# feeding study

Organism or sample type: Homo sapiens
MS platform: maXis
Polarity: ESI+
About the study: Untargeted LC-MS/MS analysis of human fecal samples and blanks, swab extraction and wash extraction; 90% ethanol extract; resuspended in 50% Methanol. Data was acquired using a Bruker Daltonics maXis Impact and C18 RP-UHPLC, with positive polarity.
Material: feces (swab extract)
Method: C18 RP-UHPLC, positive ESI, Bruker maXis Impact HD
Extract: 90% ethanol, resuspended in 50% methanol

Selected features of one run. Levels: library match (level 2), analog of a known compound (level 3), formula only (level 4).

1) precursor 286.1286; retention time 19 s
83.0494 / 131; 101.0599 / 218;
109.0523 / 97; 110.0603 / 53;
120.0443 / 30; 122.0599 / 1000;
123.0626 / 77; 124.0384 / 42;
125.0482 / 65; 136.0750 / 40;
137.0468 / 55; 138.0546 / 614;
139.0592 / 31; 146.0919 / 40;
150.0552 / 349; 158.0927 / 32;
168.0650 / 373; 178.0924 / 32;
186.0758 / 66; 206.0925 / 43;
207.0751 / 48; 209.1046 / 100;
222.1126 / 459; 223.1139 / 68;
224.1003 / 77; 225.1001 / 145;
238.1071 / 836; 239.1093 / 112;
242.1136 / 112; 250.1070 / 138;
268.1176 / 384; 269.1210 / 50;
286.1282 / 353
Ion C13H20NO6+, likely [M+H]+ of C13H19NO6; structure open.
Fragment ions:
  m/z 268.1176 C13H18NO5+ loss of H2O
  m/z 250.1070 C13H16NO4+ loss of 2 H2O
  m/z 238.1071 C12H16NO4+ loss of CH4O2
  m/z 222.1126 C12H16NO3+ loss of CH2O2 + H2O
  m/z 186.0758 C8H12NO4+
  m/z 168.0650 C8H10NO3+
  m/z 150.0552 C8H8NO2+
  m/z 138.0546 C7H8NO2+
  m/z 136.0750 C8H10NO+
  m/z 124.0384 C6H6NO2+
  m/z 122.0599 C7H8NO+
  m/z 110.0603 C6H8NO+
  m/z 101.0599 C5H9O2+
  m/z 83.0494 C5H7O+

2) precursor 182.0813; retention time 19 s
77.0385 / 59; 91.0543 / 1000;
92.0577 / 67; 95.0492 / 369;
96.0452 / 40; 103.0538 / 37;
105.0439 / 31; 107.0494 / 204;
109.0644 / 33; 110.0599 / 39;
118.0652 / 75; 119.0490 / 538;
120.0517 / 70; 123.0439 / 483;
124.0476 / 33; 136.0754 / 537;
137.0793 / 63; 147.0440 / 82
[M+H]+, C9H11NO3, NC(Cc1ccc(O)cc1)C(=O)O, Tyrosine [level 2].
Fragment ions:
  m/z 147.0440 C9H7O2+ loss of H2O + NH3
  m/z 136.0754 C8H10NO+ tyrosine immonium
  m/z 119.0490 C8H7O+ loss of CH5NO2
  m/z 118.0652 C8H8N+ loss of CH2O2 + H2O
  m/z 109.0644 C7H9O+ (*Cc1ccc(O)cc1)
  m/z 107.0494 C7H7O+ hydroxybenzyl
  m/z 103.0538 C8H7+ loss of CH5NO3
  m/z 95.0492 C6H7O+ (*c1ccc(O)cc1)
  m/z 91.0543 C7H7+ benzyl/tropylium
  m/z 77.0385 C6H5+ phenyl

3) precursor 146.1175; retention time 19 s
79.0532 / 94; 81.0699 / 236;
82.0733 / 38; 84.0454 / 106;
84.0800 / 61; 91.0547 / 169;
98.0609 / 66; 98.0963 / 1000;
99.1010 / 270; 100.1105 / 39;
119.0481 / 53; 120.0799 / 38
The ion is C7H16NO2+.
Fragment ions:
  m/z 98.0963 C6H12N+ loss of CH4O2
  m/z 98.0609 C5H8NO+ loss of C2H8O
  m/z 84.0800 C5H10N+ loss of C2H6O2
  m/z 84.0454 C4H6NO+ loss of C3H10O
  m/z 81.0699 C6H9+ loss of CH7NO2
  m/z 79.0532 C6H7+ loss of CH9NO2
